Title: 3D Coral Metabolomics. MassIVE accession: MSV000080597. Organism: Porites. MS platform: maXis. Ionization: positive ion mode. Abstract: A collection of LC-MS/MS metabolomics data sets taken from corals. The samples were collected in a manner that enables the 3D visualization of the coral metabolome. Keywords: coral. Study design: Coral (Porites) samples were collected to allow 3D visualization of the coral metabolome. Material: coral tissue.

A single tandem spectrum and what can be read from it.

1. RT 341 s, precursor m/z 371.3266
mz:297.136 | ab:9
mz:269.301 | ab:9
mz:269.266 | ab:20
mz:268.263 | ab:100 | ion:C17H34NO+
mz:245.013 | ab:9
mz:212.207 | ab:9
mz:211.197 | ab:11
mz:203.022 | ab:11
mz:197.025 | ab:9
mz:185.859 | ab:9
mz:178.025 | ab:10
mz:175.145 | ab:11 | ion:C8H19N2O2+
mz:166.071 | ab:9
mz:135.082 | ab:9
mz:123.119 | ab:11
mz:121.065 | ab:10 | ion:C8H9O+
mz:114.893 | ab:10
mz:97.065 | ab:10 | ion:C6H9O+

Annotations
1 (371.3266): Composition C21H43N2O3+; not identified further. Confidence 0.97.
